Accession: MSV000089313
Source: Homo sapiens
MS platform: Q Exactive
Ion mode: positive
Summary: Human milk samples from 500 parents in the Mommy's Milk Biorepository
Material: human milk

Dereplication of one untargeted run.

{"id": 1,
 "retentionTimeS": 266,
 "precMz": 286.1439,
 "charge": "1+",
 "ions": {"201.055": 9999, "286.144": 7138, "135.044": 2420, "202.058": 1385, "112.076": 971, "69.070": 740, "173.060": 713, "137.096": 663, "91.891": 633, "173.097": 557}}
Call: Composition C17H20NO3+; not identified further. Class: Benzodioxoles. Confidence 1.00.
Assigned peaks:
- 69.070 C5H9+
- 112.076 C6H10NO+ loss of C11H10O2
- 135.044 C8H7O2+ loss of C9H13NO
- 137.096 C9H13O+ loss of C8H7NO2
- 173.060 C11H9O2+ loss of C6H11NO
- 173.097 C12H13O+ loss of C5H7NO2
- 201.055 C12H9O3+ loss of C5H11N
- 286.144 precursor

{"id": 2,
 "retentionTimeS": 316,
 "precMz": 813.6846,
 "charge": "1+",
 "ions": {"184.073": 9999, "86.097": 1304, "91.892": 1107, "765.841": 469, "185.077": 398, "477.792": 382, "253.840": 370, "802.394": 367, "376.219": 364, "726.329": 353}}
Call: Lipid: SM 42:2;O2 (C47H93N2O6P, [M+H]+). Sum composition; the individual chains are not resolved.
Assigned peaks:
- 86.097 C5H12N+
- 184.073 C5H15NO4P+

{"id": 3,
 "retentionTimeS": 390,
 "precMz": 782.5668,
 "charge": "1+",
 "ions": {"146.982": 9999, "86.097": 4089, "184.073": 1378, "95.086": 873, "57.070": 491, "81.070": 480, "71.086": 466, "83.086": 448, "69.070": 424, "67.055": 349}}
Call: Lipid PC 34:1 (C42H82NO8P, [M+Na]+); chains and positions are not fixed. Confidence 0.93.
Assigned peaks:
- 57.070 C4H9+
- 69.070 C5H9+
- 71.086 C5H11+
- 81.070 C6H9+
- 83.086 C6H11+
- 86.097 C5H12N+
- 95.086 C7H11+
- 146.982 C2H5NaO4P+

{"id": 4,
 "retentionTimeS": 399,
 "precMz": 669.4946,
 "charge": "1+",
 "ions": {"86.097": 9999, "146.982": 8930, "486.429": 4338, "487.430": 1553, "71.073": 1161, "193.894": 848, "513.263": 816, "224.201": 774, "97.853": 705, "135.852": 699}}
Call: C35H71N2NaO6P+; most likely C35H71N2O6P as [M+Na]+. No structure assigned. Class: Sphingolipids. Confidence 0.92.
Assigned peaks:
- 86.097 C5H12N+
- 146.982 C2H5NaO4P+
- 224.201 C14H26NO+
- 486.429 C30H57NNaO2+ loss of C5H14NO4P

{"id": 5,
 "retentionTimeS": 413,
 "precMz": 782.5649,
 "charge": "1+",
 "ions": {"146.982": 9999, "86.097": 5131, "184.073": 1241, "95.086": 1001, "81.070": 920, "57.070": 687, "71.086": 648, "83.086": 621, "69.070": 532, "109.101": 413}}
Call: Lipid PC 34:1 (C42H82NO8P, [M+Na]+); chains and positions are not fixed. Confidence 0.92.
Assigned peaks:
- 57.070 C4H9+
- 69.070 C5H9+
- 71.086 C5H11+
- 81.070 C6H9+
- 83.086 C6H11+
- 86.097 C5H12N+
- 95.086 C7H11+
- 109.101 C8H13+
- 146.982 C2H5NaO4P+

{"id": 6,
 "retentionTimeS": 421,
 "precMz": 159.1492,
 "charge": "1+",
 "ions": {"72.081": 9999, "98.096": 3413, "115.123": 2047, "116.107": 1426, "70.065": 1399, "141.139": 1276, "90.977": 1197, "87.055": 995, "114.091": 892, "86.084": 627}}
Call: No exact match. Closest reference: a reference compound, CC(=O)CC(C)NCCCCN ([M+H]+ 173.1648), shifted by -14.0157 (-CH2). (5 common, 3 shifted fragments) So [M+H]+ of C8H18N2O. The link is tentative.
Assigned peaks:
- 70.065 C4H8N+ loss of C4H11NO
- 72.081 C4H10N+ loss of C4H9NO
- 98.096 C6H12N+ loss of C2H7NO
- 114.091 C6H12NO+ loss of C2H7N
- 115.123 C6H15N2+ loss of C2H4O
- 141.139 C8H17N2+ loss of H2O

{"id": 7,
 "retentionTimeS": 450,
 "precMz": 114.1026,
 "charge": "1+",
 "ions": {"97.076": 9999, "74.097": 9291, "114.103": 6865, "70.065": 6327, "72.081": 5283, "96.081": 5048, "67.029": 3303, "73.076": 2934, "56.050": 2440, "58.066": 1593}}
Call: Composition C5H12N3+; not identified further. Confidence 1.00.
Assigned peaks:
- 56.050 C3H6N+ loss of C2H6N2
- 58.066 C3H8N+ loss of C2H4N2
- 70.065 C4H8N+ loss of CH4N2
- 72.081 C4H10N+ loss of CH2N2
- 73.076 C3H9N2+ loss of C2H3N
- 74.097 C4H12N+ loss of CN2
- 97.076 C5H9N2+ loss of NH3
- 114.103 precursor

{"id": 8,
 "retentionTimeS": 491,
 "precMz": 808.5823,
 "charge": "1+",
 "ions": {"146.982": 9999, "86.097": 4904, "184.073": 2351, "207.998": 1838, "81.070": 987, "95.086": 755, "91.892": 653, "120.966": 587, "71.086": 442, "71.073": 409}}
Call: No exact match. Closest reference: PC 34:1 ([M+Na]+ 782.5670), shifted by +26.0157 (+C2H2). 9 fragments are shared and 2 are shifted. Formula C44H84NO8P, [M+Na]+. Treat the relationship as a lead only.
Assigned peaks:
- 71.086 C5H11+
- 81.070 C6H9+
- 86.097 C5H12N+
- 95.086 C7H11+
- 146.982 C2H5NaO4P+
